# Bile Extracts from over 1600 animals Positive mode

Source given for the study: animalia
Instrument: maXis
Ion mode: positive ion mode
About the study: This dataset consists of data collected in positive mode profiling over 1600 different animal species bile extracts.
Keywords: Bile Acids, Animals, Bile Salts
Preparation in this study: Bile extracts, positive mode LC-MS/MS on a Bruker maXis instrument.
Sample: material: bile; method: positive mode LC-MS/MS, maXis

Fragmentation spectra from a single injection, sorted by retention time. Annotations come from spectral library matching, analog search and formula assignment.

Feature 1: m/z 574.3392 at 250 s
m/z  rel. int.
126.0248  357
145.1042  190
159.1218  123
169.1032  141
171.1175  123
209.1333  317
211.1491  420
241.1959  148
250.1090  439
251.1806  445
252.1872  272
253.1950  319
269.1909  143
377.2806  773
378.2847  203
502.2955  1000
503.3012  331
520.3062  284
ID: Likely formula C29H51NO8S ([M+H]+, ion C29H52NO8S+). Likely class: Steroids and steroid derivatives. Estimated probability 0.97.
Fragment ions: 145.1042 C8H17S+; 169.1032 C10H17S+; 171.1175 C13H15+; 209.1333 C16H17+; 253.1950 C19H25+; 377.2806 C27H37O+ (C2H15NO7S lost); 502.2955 C29H44NO4S+ (H8O4 lost); 520.3062 C29H46NO5S+ (3 H2O lost)

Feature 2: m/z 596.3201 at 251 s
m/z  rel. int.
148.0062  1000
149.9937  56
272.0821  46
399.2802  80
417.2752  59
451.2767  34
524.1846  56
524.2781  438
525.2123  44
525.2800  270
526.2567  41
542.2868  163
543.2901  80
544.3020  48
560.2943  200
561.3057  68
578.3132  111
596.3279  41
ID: C29H51NO8S, [M+Na]+: CC(CCC(O)C(C)C(=O)NCCS(=O)(=O)O)C1CCC2C3C(O)CC4CC(O)CCC4(C)C3CC(O)C12C or an isomer (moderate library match).
Fragment ions: 148.0062 C4H6NO3S+; 525.2800 C26H46NaO7S+ (C3H5NO lost); 578.3132 C29H49NNaO7S+ (H2O lost); 596.3279 C29H51NNaO8S+ precursor

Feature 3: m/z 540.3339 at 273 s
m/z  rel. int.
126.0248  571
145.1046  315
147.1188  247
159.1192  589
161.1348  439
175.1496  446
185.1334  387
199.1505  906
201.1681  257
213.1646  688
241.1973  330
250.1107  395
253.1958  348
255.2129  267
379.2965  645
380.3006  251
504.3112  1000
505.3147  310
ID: Level 3: related to the [M+H-H2O]+ ion of (((3a,7a,14a)-3,7,14-trihydroxy-24-oxocholan-24-yl)amino)ethanesulfonic acid, CC(CCC(=O)NCCS(=O)(=O)O)C1CCC2(O)C3C(O)CC4CC(O)CCC4(C)C3CCC12C, with +C3H6 (+42.0470 Da). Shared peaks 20, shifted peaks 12. Ion formula C29H50NO6S+. The link is tentative.
Fragment ions: 145.1046 C8H17S+; 147.1188 C8H19S+; 159.1192 C9H19S+; 161.1348 C9H21S+; 175.1496 C10H23S+; 185.1334 C14H17+; 199.1505 C12H23S+; 201.1681 C12H25S+; 213.1646 C16H21+; 241.1973 C15H29S+; 250.1107 C10H20NO4S+; 255.2129 C16H31S+; 379.2965 C27H39O+ (C2H11NO5S lost); 504.3112 C29H46NO4S+ (2 H2O lost)

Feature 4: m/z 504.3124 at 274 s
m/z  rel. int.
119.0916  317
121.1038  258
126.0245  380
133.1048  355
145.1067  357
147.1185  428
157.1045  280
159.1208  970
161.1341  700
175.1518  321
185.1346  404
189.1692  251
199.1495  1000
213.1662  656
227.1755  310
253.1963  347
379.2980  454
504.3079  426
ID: Level 4: C29H46NO4S+. Possibly an in-source product of 3.
Fragment ions: 133.1048 C7H17S+; 147.1185 C8H19S+; 157.1045 C9H17S+; 159.1208 C9H19S+; 161.1341 C9H21S+; 175.1518 C10H23S+; 185.1346 C11H21S+; 213.1662 C13H25S+; 379.2980 C27H39O+ (C2H7NO3S lost); 504.3079 C29H46NO4S+ precursor

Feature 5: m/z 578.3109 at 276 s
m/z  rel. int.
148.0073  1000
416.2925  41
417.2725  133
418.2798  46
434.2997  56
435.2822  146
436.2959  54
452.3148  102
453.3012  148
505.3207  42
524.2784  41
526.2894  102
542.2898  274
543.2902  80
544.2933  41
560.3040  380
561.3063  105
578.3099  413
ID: Level 3: related to the [M+Na]+ ion of Taurodeoxycholic acid, CC(CCC(=O)NCCS(=O)(=O)O)C1CCC2C3CCC4CC(O)CCC4(C)C3CC(O)C12C, with +C3H4O (+56.0262 Da). 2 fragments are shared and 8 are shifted. Likely C29H49NO7S, observed as [M+Na]+. Treat the relationship as a lead only.
Fragment ions: 148.0073 C4H6NO3S+; 560.3040 C29H47NNaO6S+ (H2O lost); 578.3099 C29H49NNaO7S+ precursor

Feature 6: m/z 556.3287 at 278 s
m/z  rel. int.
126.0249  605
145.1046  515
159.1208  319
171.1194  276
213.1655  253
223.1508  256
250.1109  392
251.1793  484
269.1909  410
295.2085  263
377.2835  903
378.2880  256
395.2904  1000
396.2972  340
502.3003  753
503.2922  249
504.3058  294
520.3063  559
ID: Composition C29H50NO7S+; not identified further. Estimated probability 0.99.
Chance of each structure for C29H49NO7S [M+H]+: CC(CCCC(C)C1CCC2C3C(O)CC4CC(=O)CCC4(C)C3CC(O)C12C)C(=O)NCCS(=O)(=O)O (in silico): 0.10; none of these: 0.90
Fragment ions: 145.1046 C8H17S+; 159.1208 C9H19S+; 171.1194 C10H19S+; 223.1508 C14H23S+; 250.1109 C10H20NO4S+; 251.1793 C19H23+; 395.2904 C27H39O2+ (C2H11NO5S lost); 396.2972 C19H42NO7+ (C10H8S lost); 502.3003 C29H44NO4S+ (3 H2O lost); 520.3063 C29H46NO5S+ (2 H2O lost)

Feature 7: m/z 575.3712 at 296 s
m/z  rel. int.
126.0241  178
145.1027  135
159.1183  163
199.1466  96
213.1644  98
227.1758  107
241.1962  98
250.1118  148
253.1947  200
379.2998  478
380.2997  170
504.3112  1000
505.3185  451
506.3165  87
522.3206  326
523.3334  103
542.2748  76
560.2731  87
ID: Likely formula C29H51NO7S ([M+NH4]+, ion C29H55N2O7S+). Estimated probability 0.96.
Chance of each structure for C29H51NO7S [M+NH4]+: CC(CCCC(C)C1CCC2C3C(O)CC4CC(O)CCC4(C)C3CC(O)C12C)C(=O)NCCS(=O)(=O)O: 0.47; none of these: 0.53
Fragment ions: 199.1466 C15H19+; 213.1644 C16H21+; 227.1758 C12H23N2O2+; 250.1118 C10H20NO4S+; 253.1947 C19H25+; 504.3112 C29H46NO4S+ (H9NO3 lost); 505.3185 C26H49O7S+ (C3H6N2 lost); 522.3206 C29H48NO5S+ (2 H2O + NH3 lost)

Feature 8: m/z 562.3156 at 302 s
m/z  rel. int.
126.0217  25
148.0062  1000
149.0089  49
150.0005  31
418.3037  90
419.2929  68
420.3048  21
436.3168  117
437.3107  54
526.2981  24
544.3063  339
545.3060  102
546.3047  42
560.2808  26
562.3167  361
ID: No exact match. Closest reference: a known compound, CC(CCC(=O)NCCS(=O)(=O)O)C1CCC2C3CCC4CCCCC4(C)C3CC(O)C12C ([M+Na]+ 506.2911), shifted by +56.0262 (+C3H4O). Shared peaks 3, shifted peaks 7. So [M+Na]+ of C29H49NO6S. The scaffold is a hypothesis.
Fragment ions: 148.0062 C4H6NO3S+; 544.3063 C29H47NNaO5S+ (H2O lost); 562.3167 C29H49NNaO6S+ precursor

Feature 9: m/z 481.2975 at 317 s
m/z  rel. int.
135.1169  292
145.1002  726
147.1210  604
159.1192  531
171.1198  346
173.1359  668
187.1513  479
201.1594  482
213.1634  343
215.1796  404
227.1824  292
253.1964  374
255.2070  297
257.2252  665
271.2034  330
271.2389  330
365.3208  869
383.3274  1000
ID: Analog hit: CARP toxin | CC(CCCC(CO)COS(=O)(=O)O)C1CCC2C3C(O)CC4CC(O)CCC4(C)C3CC(O)C12C | [M+H-H2O]+ | delta -34.0055 | -H2O2. (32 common, 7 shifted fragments) Ion formula C27H45O5S+. The scaffold is a hypothesis.
Fragment ions: 135.1169 C10H15+; 145.1002 C11H13+; 147.1210 C8H19S+; 159.1192 C9H19S+; 171.1198 C10H19S+; 173.1359 C10H21S+; 187.1513 C11H23S+; 213.1634 C16H21+; 215.1796 C16H23+; 227.1824 C14H27S+; 257.2252 C19H29+; 271.2034 C19H27O+; 365.3208 C24H45S+ (C3O5 lost); 383.3274 C27H43O+ (H2O4S lost)

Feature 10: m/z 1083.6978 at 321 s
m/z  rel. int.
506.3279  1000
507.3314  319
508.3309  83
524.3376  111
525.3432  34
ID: Composition C58H103N2O12S2+; not identified further. Estimated probability 0.94.
Chance of each structure for C29H51NO6S [2M+H]+: 3alpha,7alpha-dihydroxy-5beta-cholestan-26-oyl taurine, CC(CCCC(C)C1CCC2C3C(O)CC4CC(O)CCC4(C)C3CCC12C)C(=O)NCCS(=O)(=O)O: 0.30; none of these: 0.70

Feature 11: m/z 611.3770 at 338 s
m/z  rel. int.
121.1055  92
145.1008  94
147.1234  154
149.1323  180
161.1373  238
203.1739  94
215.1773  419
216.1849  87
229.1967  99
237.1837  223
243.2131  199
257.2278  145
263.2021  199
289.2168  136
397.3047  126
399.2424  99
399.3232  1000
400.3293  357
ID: Composition C33H55O10+; not identified further. Estimated probability 0.96.
Fragment ions: 145.1008 C11H13+; 149.1323 C11H17+; 215.1773 C16H23+; 229.1967 C17H25+; 237.1837 C15H25O2+; 257.2278 C19H29+; 263.2021 C17H27O2+; 289.2168 C19H29O2+; 399.3232 C27H43O2+

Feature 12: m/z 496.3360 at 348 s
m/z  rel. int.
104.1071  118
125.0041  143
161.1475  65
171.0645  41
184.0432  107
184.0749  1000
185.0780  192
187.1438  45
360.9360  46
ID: [M+H]+ of LPC 16:0, C24H50NO7P (rule-based lipid annotation). Branching and the place of the chain on the backbone are not determined.
Fragment ions: 104.1071 C5H14NO+; 171.0645 C8H11O4+; 184.0749 C12H10NO+
